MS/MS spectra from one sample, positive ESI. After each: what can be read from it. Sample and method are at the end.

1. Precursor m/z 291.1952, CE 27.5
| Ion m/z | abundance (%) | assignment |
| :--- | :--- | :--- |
| 121.1014 | 100 | C9H13+ |
| 151.0753 | 61 | C9H11O2+ |
| 233.1538 | 50 | C15H21O2+ |
| 109.0651 | 47 | C7H9O+ |
| 145.1013 | 38 | C11H13+ |
| 153.0913 | 37 | C9H13O2+ |
| 215.1433 | 37 | C15H19O+ |
| 273.1839 | 31 |  |
| 107.0859 | 29 | C8H11+ |
| 105.0703 | 27 | C8H9+ |
| 81.0705 | 27 | C6H9+ |
| 91.0546 | 26 | C7H7+ |
| 189.1275 | 25 | C13H17O+ |
| 93.0706 | 24 | C7H9+ |
Assignment: Ion formula C18H27O3+; adduct and structure open.

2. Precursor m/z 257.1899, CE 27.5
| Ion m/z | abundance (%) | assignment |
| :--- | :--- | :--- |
| 121.1014 | 100 | C9H13+ |
| 257.1900 | 68 | C18H25O+ (precursor) |
| 105.0703 | 28 | C8H9+ |
| 199.1480 | 28 | C15H19+ |
| 93.0703 | 25 | C7H9+ |
| 135.0807 | 24 | C9H11O+ |
| 119.0857 | 20 | C9H11+ |
| 107.0856 | 20 | C8H11+ |
| 143.0851 | 18 | C11H11+ |
| 91.0547 | 16 | C7H7+ |
| 173.1326 | 14 | C13H17+ |
| 157.1013 | 11 | C12H13+ |
| 95.0859 | 11 | C7H11+ |
| 109.0651 | 10 | C7H9O+ |
Assignment: Ion formula C18H25O+; adduct and structure open.

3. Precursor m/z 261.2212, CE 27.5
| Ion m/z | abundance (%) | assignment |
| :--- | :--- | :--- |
| 261.2209 | 100 | C18H29O+ (precursor) |
| 81.0705 | 91 | C6H9+ |
| 93.0704 | 88 | C7H9+ |
| 67.0549 | 62 | C5H7+ |
| 121.1014 | 59 | C9H13+ |
| 95.0861 | 53 | C7H11+ |
| 79.0549 | 49 | C6H7+ |
| 107.0861 | 46 | C8H11+ |
| 135.1171 | 42 | C10H15+ |
| 243.2118 | 39 | C18H27+ |
| 149.1327 | 33 | C11H17+ |
| 91.0546 | 28 | C7H7+ |
| 145.1013 | 26 | C11H13+ |
| 109.1016 | 24 | C8H13+ |
Assignment: Ion formula C18H29O+; adduct and structure open.

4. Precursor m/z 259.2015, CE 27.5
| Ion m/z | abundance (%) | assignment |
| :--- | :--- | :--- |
| 100.1125 | 100 | C6H14N+ |
| 259.2014 | 9 | C13H27N2O3+ (precursor) |
| 58.0659 | 9 | C3H8N+ |
Assignment: C13H27N2O3+; most likely C13H26N2O3 as [M+H]+. No structure assigned.

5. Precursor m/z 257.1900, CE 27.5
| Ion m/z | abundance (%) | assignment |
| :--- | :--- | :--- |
| 121.1014 | 100 | C9H13+ |
| 257.1898 | 63 | C18H25O+ (precursor) |
| 105.0702 | 40 | C8H9+ |
| 199.1481 | 30 | C15H19+ |
| 157.1011 | 26 | C12H13+ |
| 93.0703 | 26 | C7H9+ |
| 135.0804 | 26 | C9H11O+ |
| 173.1328 | 25 | C13H17+ |
| 119.0857 | 25 | C9H11+ |
| 133.1011 | 23 | C10H13+ |
| 107.0860 | 21 | C8H11+ |
| 143.0855 | 20 | C11H11+ |
| 91.0547 | 19 | C7H7+ |
| 145.1017 | 18 | C11H13+ |
Assignment: Ion formula C18H25O+; adduct and structure open.

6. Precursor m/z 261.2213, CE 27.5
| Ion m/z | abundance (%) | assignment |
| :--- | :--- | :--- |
| 261.2214 | 100 | C18H29O+ (precursor) |
| 93.0704 | 73 | C7H9+ |
| 81.0706 | 66 | C6H9+ |
| 67.0550 | 58 | C5H7+ |
| 79.0549 | 48 | C6H7+ |
| 95.0861 | 46 | C7H11+ |
| 243.2112 | 45 | C18H27+ |
| 121.1014 | 44 | C9H13+ |
| 107.0859 | 42 | C8H11+ |
| 135.1167 | 38 | C10H15+ |
| 91.0548 | 33 | C7H7+ |
| 149.1322 | 31 | C11H17+ |
| 163.1481 | 30 | C12H19+ |
| 119.0859 | 20 | C9H11+ |
Assignment: Ion formula C18H29O+; adduct and structure open.

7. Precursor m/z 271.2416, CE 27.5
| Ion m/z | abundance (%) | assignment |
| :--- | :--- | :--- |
| 271.2420 | 100 | C20H31+ (precursor) |
| 81.0704 | 93 | C6H9+ |
| 95.0861 | 86 | C7H11+ |
| 105.0704 | 66 | C8H9+ |
| 121.1016 | 58 | C9H13+ |
| 107.0857 | 48 | C8H11+ |
| 109.1016 | 39 | C8H13+ |
| 153.0191 | 29 |  |
| 69.0704 | 27 | C5H9+ |
| 55.0548 | 26 | C4H7+ |
| 93.0705 | 25 | C7H9+ |
| 227.7388 | 23 |  |
| 222.1528 | 23 |  |
| 230.2659 | 23 |  |
Assignment: Ion formula C20H31+; adduct and structure open.

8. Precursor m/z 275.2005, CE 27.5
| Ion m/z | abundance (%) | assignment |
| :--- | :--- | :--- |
| 99.0445 | 100 | C5H7O2+ |
| 155.1066 | 73 | C9H15O2+ |
| 97.0652 | 59 | C6H9O+ |
| 147.1168 | 49 | C11H15+ |
| 95.0861 | 39 | C7H11+ |
| 71.0498 | 38 | C4H7O+ |
| 121.1010 | 37 | C9H13+ |
| 119.0859 | 34 | C9H11+ |
| 133.1011 | 32 | C10H13+ |
| 199.1492 | 25 | C15H19+ |
| 105.0702 | 23 | C8H9+ |
| 275.2001 | 21 | C18H27O2+ (precursor) |
| 239.1802 | 17 | C18H23+ |
| 95.0496 | 15 | C6H7O+ |
Assignment: Ion formula C18H27O2+; adduct and structure open.

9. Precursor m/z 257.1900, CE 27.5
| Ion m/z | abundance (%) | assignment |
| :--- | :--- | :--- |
| 199.1478 | 100 | C15H19+ |
| 157.1011 | 46 | C12H13+ |
| 257.1900 | 41 | C18H25O+ (precursor) |
| 97.0651 | 33 | C6H9O+ |
| 239.1786 | 33 |  |
| 171.1168 | 28 | C13H15+ |
| 197.1328 | 25 | C15H17+ |
| 85.0654 | 24 | C5H9O+ |
| 143.0856 | 22 | C11H11+ |
| 184.1243 | 21 | C14H16+• |
| 93.0703 | 19 | C7H9+ |
| 183.1172 | 18 | C14H15+ |
| 95.0860 | 17 | C7H11+ |
| 81.0703 | 14 | C6H9+ |
Assignment: Ion formula C18H25O+; adduct and structure open.

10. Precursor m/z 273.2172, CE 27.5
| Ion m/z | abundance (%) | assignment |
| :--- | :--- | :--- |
| 114.1280 | 100 | C7H16N+ |
| 273.2169 | 13 | C14H29N2O3+ (precursor) |
| 85.0893 | 5 |  |
| 60.0816 | 5 | C3H10N+ |
| 69.0706 | 4 | C5H9+ |
Assignment: C14H29N2O3+; most likely C14H28N2O3 as [M+H]+. No structure assigned.

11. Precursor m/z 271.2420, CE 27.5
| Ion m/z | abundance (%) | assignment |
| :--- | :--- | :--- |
| 271.2420 | 100 | C20H31+ (precursor) |
| 81.0705 | 33 | C6H9+ |
| 121.1013 | 28 | C9H13+ |
| 95.0860 | 26 | C7H11+ |
| 93.0704 | 26 | C7H9+ |
| 107.0859 | 25 | C8H11+ |
| 105.0702 | 23 | C8H9+ |
| 109.1015 | 20 | C8H13+ |
| 175.1482 | 17 | C13H19+ |
| 135.1170 | 17 | C10H15+ |
| 161.1326 | 15 | C12H17+ |
| 69.0706 | 13 | C5H9+ |
| 67.0550 | 13 | C5H7+ |
| 119.0858 | 13 | C9H11+ |
Assignment: Ion formula C20H31+; adduct and structure open.

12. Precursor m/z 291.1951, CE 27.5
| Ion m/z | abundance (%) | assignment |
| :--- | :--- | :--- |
| 151.0753 | 100 | C9H11O2+ |
| 207.1381 | 57 | C13H19O2+ |
| 135.0804 | 41 | C9H11O+ |
| 111.0809 | 38 | C7H11O+ |
| 123.0806 | 38 | C8H11O+ |
| 291.1953 | 35 | C18H27O3+ (precursor) |
| 189.1271 | 31 | C13H17O+ |
| 109.0652 | 24 | C7H9O+ |
| 105.0705 | 24 | C8H9+ |
| 145.1015 | 22 | C11H13+ |
| 93.0703 | 21 | C7H9+ |
| 119.0860 | 19 | C9H11+ |
| 107.0860 | 18 | C8H11+ |
| 95.0859 | 17 | C7H11+ |
Assignment: Ion formula C18H27O3+; adduct and structure open.

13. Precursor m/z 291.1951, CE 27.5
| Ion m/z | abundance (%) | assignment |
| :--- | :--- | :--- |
| 233.1535 | 100 | C15H21O2+ |
| 191.1438 | 34 | C13H19O+ |
| 95.0859 | 31 | C7H11+ |
| 107.0495 | 28 | C7H7O+ |
| 55.0550 | 20 | C4H7+ |
| 119.0856 | 18 | C9H11+ |
| 81.0704 | 17 | C6H9+ |
| 83.0858 | 16 | C6H11+ |
| 109.1016 | 15 | C8H13+ |
| 107.0862 | 15 | C8H11+ |
| 79.0550 | 15 | C6H7+ |
| 105.0704 | 15 | C8H9+ |
| 67.0548 | 13 | C5H7+ |
| 123.0809 | 11 | C8H11O+ |
Assignment: Ion formula C18H27O3+; adduct and structure open.

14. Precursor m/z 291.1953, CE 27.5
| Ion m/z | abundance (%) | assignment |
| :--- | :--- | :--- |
| 151.0753 | 100 | C9H11O2+ |
| 207.1379 | 61 | C13H19O2+ |
| 123.0809 | 53 | C8H11O+ |
| 291.1965 | 37 | C18H27O3+ (precursor) |
| 111.0809 | 35 | C7H11O+ |
| 189.1273 | 26 | C13H17O+ |
| 95.0861 | 25 | C7H11+ |
| 109.0653 | 24 | C7H9O+ |
| 119.0857 | 21 | C9H11+ |
| 233.1526 | 17 |  |
| 93.0704 | 16 | C7H9+ |
| 105.0702 | 15 | C8H9+ |
| 81.0703 | 14 | C6H9+ |
| 95.0500 | 12 | C6H7O+ |
Assignment: Ion formula C18H27O3+; adduct and structure open.

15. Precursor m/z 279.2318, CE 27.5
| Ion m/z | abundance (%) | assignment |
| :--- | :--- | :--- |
| 67.0549 | 100 | C5H7+ |
| 81.0705 | 97 | C6H9+ |
| 95.0860 | 75 | C7H11+ |
| 149.0233 | 40 |  |
| 109.1015 | 23 | C8H13+ |
| 279.2318 | 19 | C18H31O2+ (precursor) |
| 93.0702 | 12 | C7H9+ |
| 123.1172 | 9 | C9H15+ |
| 137.1324 | 9 | C10H17+ |
| 69.0705 | 8 | C5H9+ |
| 79.0549 | 8 | C6H7+ |
| 57.0706 | 8 | C4H9+ |
| 121.1015 | 7 | C9H13+ |
| 83.0862 | 6 | C6H11+ |
Assignment: Ion formula C18H31O2+; adduct and structure open.

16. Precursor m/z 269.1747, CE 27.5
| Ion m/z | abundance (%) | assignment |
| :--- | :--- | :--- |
| 81.0704 | 100 | C6H9+ |
| 67.0550 | 90 | C5H7+ |
| 93.0703 | 83 | C7H9+ |
| 269.1749 | 53 | C15H25O4+ (precursor) |
| 149.1324 | 31 | C11H17+ |
| 91.0546 | 30 | C7H7+ |
| 79.0548 | 23 | C6H7+ |
| 136.0619 | 23 |  |
| 107.0861 | 20 | C8H11+ |
| 95.0860 | 19 | C7H11+ |
| 83.0862 | 18 | C6H11+ |
| 55.0550 | 18 | C4H7+ |
| 137.0657 | 17 |  |
| 57.0342 | 17 | C3H5O+ |
Assignment: Ion formula C15H25O4+; adduct and structure open.

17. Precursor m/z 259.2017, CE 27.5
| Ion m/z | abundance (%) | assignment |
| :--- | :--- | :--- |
| 100.1125 | 100 | C6H14N+ |
| 69.0706 | 8 | C5H9+ |
| 259.2014 | 7 | C13H27N2O3+ (precursor) |
Assignment: C13H27N2O3+; most likely C13H26N2O3 as [M+H]+. No structure assigned. Class: Carboxylic acids and derivatives.

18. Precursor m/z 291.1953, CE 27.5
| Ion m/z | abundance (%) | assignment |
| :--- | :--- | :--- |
| 151.0755 | 100 | C9H11O2+ |
| 233.1540 | 68 | C15H21O2+ |
| 291.1965 | 54 | C18H27O3+ (precursor) |
| 207.1390 | 49 | C13H19O2+ |
| 123.0810 | 47 | C8H11O+ |
| 111.0811 | 40 | C7H11O+ |
| 107.0864 | 35 | C8H11+ |
| 95.0863 | 32 | C7H11+ |
| 119.0862 | 32 | C9H11+ |
| 107.0498 | 30 | C7H7O+ |
| 189.1281 | 26 | C13H17O+ |
| 121.1021 | 26 | C9H13+ |
| 79.0549 | 25 | C6H7+ |
| 133.1017 | 25 | C10H13+ |
Assignment: Ion formula C18H27O3+; adduct and structure open.

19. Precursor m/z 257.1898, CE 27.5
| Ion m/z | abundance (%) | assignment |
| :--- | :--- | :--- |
| 121.1011 | 100 | C9H13+ |
| 257.1893 | 92 | C18H25O+ (precursor) |
| 144.0234 | 76 |  |
| 199.1479 | 63 | C15H19+ |
| 162.0344 | 55 |  |
| 109.1014 | 43 | C8H13+ |
| 139.0187 | 43 |  |
| 159.1172 | 43 | C12H15+ |
| 119.0863 | 42 | C9H11+ |
| 114.0907 | 39 |  |
| 95.0858 | 38 | C7H11+ |
| 147.1177 | 38 | C11H15+ |
| 171.1167 | 37 | C13H15+ |
| 157.1004 | 36 |  |
Assignment: Ion formula C18H25O+; adduct and structure open.
Ranked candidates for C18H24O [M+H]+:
  CC1=CC2C(=O)C3(C=CCC3C1)CCC1C2C1(C)C, p=14%
  CC12C=CC=C1C1CCC3CC(=O)CC3(C)C1CC2, p=4%
  CC(=O)C=CC=C(C)C=CC1C(C)=CC=CC1(C)C (in silico), p=4%
  not listed, p=78%

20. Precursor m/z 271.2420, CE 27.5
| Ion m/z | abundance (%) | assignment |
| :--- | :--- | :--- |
| 189.1637 | 100 | C14H21+ |
| 81.0705 | 64 | C6H9+ |
| 271.2423 | 56 | C20H31+ (precursor) |
| 95.0861 | 54 | C7H11+ |
| 105.0703 | 42 | C8H9+ |
| 133.1013 | 38 | C10H13+ |
| 107.0859 | 37 | C8H11+ |
| 109.1015 | 28 | C8H13+ |
| 93.0704 | 27 | C7H9+ |
| 161.1321 | 26 | C12H17+ |
| 175.1482 | 26 | C13H19+ |
| 119.0858 | 25 | C9H11+ |
| 67.0550 | 23 | C5H7+ |
| 121.1013 | 17 | C9H13+ |
Assignment: Ion formula C20H31+; adduct and structure open.

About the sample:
Species named by the depositors: Physcomitrium patens
Instrument: Q Exactive
Title: Reference metabolome of Physcomitrium patens, several tissues, redundant spectra removed
